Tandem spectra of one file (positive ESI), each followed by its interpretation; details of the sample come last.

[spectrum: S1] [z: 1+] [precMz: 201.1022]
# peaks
Peak: 108.044 / 1000 <C6H6NO+ (*Oc1ccc(N)cc1)>; Peak: 120.024 / 146; Peak: 174.033 / 88; Peak: 184.076 / 110 <C12H10NO+ loss of NH3>
Call: Best structure, with high confidence: 4,4`-Oxydianiline, Nc1ccc(Oc2ccc(N)cc2)cc1 (C12H12N2O, [M+H]+). Confidence 0.93. Observed at 23.6 min.
Chance of each structure for C12H12N2O [M+H]+: 4,4`-Oxydianiline, Nc1ccc(Oc2ccc(N)cc2)cc1: 93%; something else: 7%

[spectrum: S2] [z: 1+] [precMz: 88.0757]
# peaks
Peak: 70.065 / 1000 <C4H8N+ loss of H2O>; Peak: 71.049 / 197 <C4H7O+ loss of NH3>
Call: Ion C4H10NO+, likely [M+H]+ of C4H9NO; structure open. Confidence 0.93. Observed at 22.7 min.
Chance of each structure for C4H9NO [M+H]+: 3-aminobut-3-en-2-ol, C=C(N)C(C)O: 18%; 2-methylazetidin-2-ol, CC1(O)CCN1: 14%; 3-methylazetidin-2-ol, CC1CNC1O: 7%; something else: 61%

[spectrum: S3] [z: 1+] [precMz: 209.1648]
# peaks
Peak: 83.085 / 46 <C6H11+ loss of C6H10N2O>; Peak: 100.112 / 840 <C6H14N+ loss of C6H7NO>; Peak: 110.060 / 91 <C6H8NO+ loss of C6H13N>; Peak: 120.024 / 97; Peak: 127.087 / 625 <C6H11N2O+ loss of C6H10>;
Peak: 139.087 / 1000 <C7H11N2O+ loss of C5H10>; Peak: 190.933 / 121; Peak: 192.138 / 74 <C12H18NO+ loss of NH3>
Call: Ion C12H21N2O+, likely [M+H]+ of C12H20N2O; structure open. Confidence 0.91. Observed at 26.0 min.

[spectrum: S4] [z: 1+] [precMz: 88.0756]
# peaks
Peak: 70.065 / 1000 <C4H8N+ loss of H2O>; Peak: 71.049 / 202 <C4H7O+ loss of NH3>
Call: Ion C4H10NO+, likely [M+H]+ of C4H9NO; structure open. Confidence 0.93. Observed at 25.8 min.
Chance of each structure for C4H9NO [M+H]+: 2-methylazetidin-2-ol, CC1(O)CCN1: 18%; 3-aminobut-3-en-2-ol, C=C(N)C(C)O: 14%; 3-methylazetidin-2-ol, CC1CNC1O: 7%; 2-(1-Aziridinyl)ethanol, OCCN1CC1: 4%; something else: 57%

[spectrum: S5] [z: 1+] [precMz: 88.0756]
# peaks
Peak: 70.065 / 1000 <C4H8N+ loss of H2O>; Peak: 71.049 / 162 <C4H7O+ loss of NH3>; Peak: 78.970 / 41
Call: Ion C4H10NO+, likely [M+H]+ of C4H9NO; structure open. Confidence 0.93. Observed at 23.8 min.
Chance of each structure for C4H9NO [M+H]+: 3-iminobutan-2-ol, CC(=N)C(C)O: 6%; 4-iminobutan-2-ol, CC(O)CC=N: 6%; 4-iminobutan-1-ol, N=CCCCO: 5%; something else: 83%

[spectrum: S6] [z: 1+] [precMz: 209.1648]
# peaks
Peak: 83.086 / 46 <C6H11+ loss of C6H10N2O>; Peak: 84.081 / 54 <C5H10N+ loss of C7H11NO>; Peak: 96.081 / 59 <C6H10N+ loss of C6H11NO>; Peak: 100.112 / 1000 <C6H14N+ loss of C6H7NO>; Peak: 110.060 / 130 <C6H8NO+ loss of C6H13N>;
Peak: 120.024 / 80; Peak: 127.087 / 695 <C6H11N2O+ loss of C6H10>; Peak: 139.087 / 1000 <C7H11N2O+ loss of C5H10>; Peak: 190.934 / 80; Peak: 192.138 / 92 <C12H18NO+ loss of NH3>;
Peak: 209.165 / 53 <precursor>
Call: Ion C12H21N2O+, likely [M+H]+ of C12H20N2O; structure open. Confidence 0.92. Observed at 24.0 min.

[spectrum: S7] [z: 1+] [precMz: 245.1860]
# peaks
Peak: 100.112 / 145 <C6H14N+ loss of C6H11NO3>; Peak: 117.139 / 70 <C6H17N2+ loss of C6H8O3>; Peak: 120.024 / 42; Peak: 147.043 / 64; Peak: 199.962 / 148;
Peak: 209.165 / 1000 <C12H21N2O+ loss of 2 H2O>; Peak: 210.149 / 84 <C12H20NO2+ loss of H2O + NH3>; Peak: 227.176 / 603 <C12H23N2O2+ loss of H2O>
Call: Ion C12H25N2O3+, likely [M+H]+ of C12H24N2O3; structure open. Confidence 0.96. Observed at 21.1 min.
Chance of each structure for C12H24N2O3 [M+H]+: 6-(6-aminohexylamino)-6-oxohexanoic acid, NCCCCCCNC(=O)CCCCC(=O)O (in silico): 14%; something else: 86%

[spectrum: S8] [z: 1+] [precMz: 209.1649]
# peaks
Peak: 83.085 / 44 <C6H11+ loss of C6H10N2O>; Peak: 96.081 / 74 <C6H10N+ loss of C6H11NO>; Peak: 100.112 / 865 <C6H14N+ loss of C6H7NO>; Peak: 110.060 / 108 <C6H8NO+ loss of C6H13N>; Peak: 120.024 / 136;
Peak: 127.087 / 603 <C6H11N2O+ loss of C6H10>; Peak: 139.087 / 1000 <C7H11N2O+ loss of C5H10>; Peak: 190.933 / 88; Peak: 192.138 / 116 <C12H18NO+ loss of NH3>
Call: Ion C12H21N2O+, likely [M+H]+ of C12H20N2O; structure open. Confidence 0.92. Observed at 21.8 min.

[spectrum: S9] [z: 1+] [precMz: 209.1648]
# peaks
Peak: 83.086 / 49 <C6H11+ loss of C6H10N2O>; Peak: 96.081 / 63 <C6H10N+ loss of C6H11NO>; Peak: 98.097 / 43 <C6H12N+ loss of C6H9NO>; Peak: 100.112 / 928 <C6H14N+ loss of C6H7NO>; Peak: 110.060 / 108 <C6H8NO+ loss of C6H13N>;
Peak: 120.024 / 106; Peak: 127.087 / 678 <C6H11N2O+ loss of C6H10>; Peak: 139.087 / 1000 <C7H11N2O+ loss of C5H10>; Peak: 190.933 / 62; Peak: 192.138 / 92 <C12H18NO+ loss of NH3>;
Peak: 209.165 / 58 <precursor>
Call: Ion C12H21N2O+, likely [M+H]+ of C12H20N2O; structure open. Confidence 0.92. Observed at 22.9 min.

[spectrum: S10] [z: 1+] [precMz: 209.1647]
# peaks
Peak: 96.081 / 68 <C6H10N+ loss of C6H11NO>; Peak: 100.112 / 1000 <C6H14N+ loss of C6H7NO>; Peak: 110.060 / 85 <C6H8NO+ loss of C6H13N>; Peak: 120.024 / 121; Peak: 127.087 / 614 <C6H11N2O+ loss of C6H10>;
Peak: 139.087 / 999 <C7H11N2O+ loss of C5H10>; Peak: 190.933 / 77; Peak: 192.138 / 106 <C12H18NO+ loss of NH3>
Call: Ion C12H21N2O+, likely [M+H]+ of C12H20N2O; structure open. Confidence 0.91. Observed at 25.0 min.

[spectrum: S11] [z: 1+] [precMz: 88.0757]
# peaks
Peak: 70.065 / 1000 <C4H8N+ loss of H2O>; Peak: 71.049 / 185 <C4H7O+ loss of NH3>
Call: Ion C4H10NO+, likely [M+H]+ of C4H9NO; structure open. Confidence 0.93. Observed at 21.7 min.
Chance of each structure for C4H9NO [M+H]+: 3-iminobutan-2-ol, CC(=N)C(C)O: 6%; 4-iminobutan-2-ol, CC(O)CC=N: 6%; 4-iminobutan-1-ol, N=CCCCO: 5%; something else: 83%

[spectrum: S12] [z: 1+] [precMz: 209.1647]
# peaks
Peak: 83.086 / 41 <C6H11+ loss of C6H10N2O>; Peak: 96.081 / 66 <C6H10N+ loss of C6H11NO>; Peak: 100.112 / 940 <C6H14N+ loss of C6H7NO>; Peak: 110.060 / 112 <C6H8NO+ loss of C6H13N>; Peak: 120.024 / 135;
Peak: 127.087 / 583 <C6H11N2O+ loss of C6H10>; Peak: 139.087 / 1000 <C7H11N2O+ loss of C5H10>; Peak: 190.933 / 189; Peak: 192.139 / 101 <C12H18NO+ loss of NH3>
Call: Ion C12H21N2O+, likely [M+H]+ of C12H20N2O; structure open. Confidence 0.90. Observed at 27.2 min.

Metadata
Source given for the study: environmental samples
Mass spectrometer: LTQ Orbitrap Velos Pro
Preparation in this study: Filtered stream water, nano-HPLC on in-house C18 column (ACN/water/formic acid gradient), LTQ Orbitrap Velos Pro, positive ESI, data-dependent top 5 CID MS2.
This injection: material: stream water; setting: East Elk stream; microcosm type: biotic; health: hydraulic fracturing unimpacted; time: day 21; treatment: DBNPA biocide
Data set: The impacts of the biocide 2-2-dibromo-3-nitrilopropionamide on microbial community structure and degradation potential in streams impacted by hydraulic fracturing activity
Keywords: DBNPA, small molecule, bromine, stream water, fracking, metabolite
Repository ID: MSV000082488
